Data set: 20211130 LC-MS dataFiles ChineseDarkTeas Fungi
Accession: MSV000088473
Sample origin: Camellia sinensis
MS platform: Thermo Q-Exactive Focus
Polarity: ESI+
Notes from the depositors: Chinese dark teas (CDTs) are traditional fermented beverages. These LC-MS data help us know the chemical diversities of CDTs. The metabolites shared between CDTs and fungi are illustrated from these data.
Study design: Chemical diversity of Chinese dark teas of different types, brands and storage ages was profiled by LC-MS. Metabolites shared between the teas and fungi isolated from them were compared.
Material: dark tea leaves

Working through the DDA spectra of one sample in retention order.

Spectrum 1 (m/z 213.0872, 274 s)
"59.037","6"
"84.960","3"
"90.046","3"
"104.062","3"
"118.041","4"
"118.065","8" C8H8N+ (loss of CH5NO4)
"119.073","34" C8H9N+•
"130.065","7"
"131.049","3"
"131.074","7"
"132.057","25"
"148.039","5" C8H6NO2+ (loss of CH7NO2)
"148.064","5"
"151.063","7"
"165.066","100" C8H9N2O2+ (loss of CH4O2)
"177.066","6" C9H9N2O2+ (loss of 2 H2O)
"195.077","72" C9H11N2O3+ (loss of H2O)
"213.087","16" C9H13N2O4+ (precursor)
Result: Level 2: C9H12N2O4 | [M+H]+ | NC(CO)C(O)c1ccc([N+](=O)[O-])cc1 A positional isomer or stereoisomer could give the same spectrum.

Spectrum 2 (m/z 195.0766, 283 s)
"59.037","3"
"90.047","4"
"97.076","2"
"108.053","4"
"110.071","2"
"118.065","9" C8H8N+ (loss of CH3NO3)
"119.073","36" C8H9N+•
"130.066","5"
"131.073","5"
"132.057","22"
"135.044","5" C8H7O2+ (loss of CH4N2O)
"136.048","10"
"138.066","5"
"148.039","3"
"151.063","5"
"160.063","2"
"165.066","100" C8H9N2O2+ (loss of CH2O)
"177.066","5" C9H9N2O2+ (loss of H2O)
"178.050","3"
"195.074","38"
Result: Composition C9H11N2O3+; not identified further.

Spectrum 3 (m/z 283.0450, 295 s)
"55.018","2" C3H3O+
"67.018","2" C4H3O+
"67.942","2"
"101.024","3" C4H5O3+ (loss of C8H6O5)
"143.034","10" C6H7O4+ (loss of C6H4O4)
"155.033","2"
"183.029","3" C8H7O5+ (loss of C4H4O3)
"265.035","17" C12H9O7+ (loss of H2O)
"283.045","100" C12H11O8+ (precursor)
Result: Tentative composition C12H11O8+.

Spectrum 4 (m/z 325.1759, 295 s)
"85.028","3" C4H5O2+
"95.049","5" C6H7O+
"102.055","12" C4H8NO2+
"119.049","19" C8H7O+
"123.044","34" C7H7O2+
"147.044","5" C9H7O2+ (loss of C7H18N2O3)
"156.927","3"
"165.054","4" C9H9O3+ (loss of C7H16N2O2)
"202.087","3"
"220.097","15" C12H14NO3+ (loss of C4H11NO2)
"266.103","66" C13H16NO5+ (loss of C3H9N)
"325.176","100" C16H25N2O5+ (precursor)
Result: Ion C16H25N2O5+, likely [M]+ of C16H25N2O5; structure open.
Candidates for C16H25N2O5 [M]+, with the chance of each: C[N+](C)(C)CC(O)CC(=O)NC(Cc1ccc(O)cc1)C(=O)O (in silico), p=22%; not listed, p=78%

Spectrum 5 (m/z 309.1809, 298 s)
"86.060","15" C4H8NO+
"95.049","6" C6H7O+
"119.049","13" C8H7O+ (loss of C8H18N2O3)
"123.044","25" C7H7O2+ (loss of C9H18N2O2)
"147.045","9" C9H7O2+ (loss of C7H18N2O2)
"162.055","5" C9H8NO2+ (loss of C7H17NO2)
"165.055","6" C9H9O3+ (loss of C7H16N2O)
"186.092","10"
"204.102","22" C12H14NO2+ (loss of C4H11NO2)
"250.108","100" C13H16NO4+ (loss of C3H9N)
"309.181","50" C16H25N2O4+ (precursor)
Result: Ion C16H25N2O4+, likely [M]+ of C16H25N2O4; structure open.
Candidates for C16H25N2O4 [M]+, with the chance of each: C[N+](C)(C)CCCC(=O)NC(Cc1ccc(O)cc1)C(=O)O (in silico), p=23%; not listed, p=77%
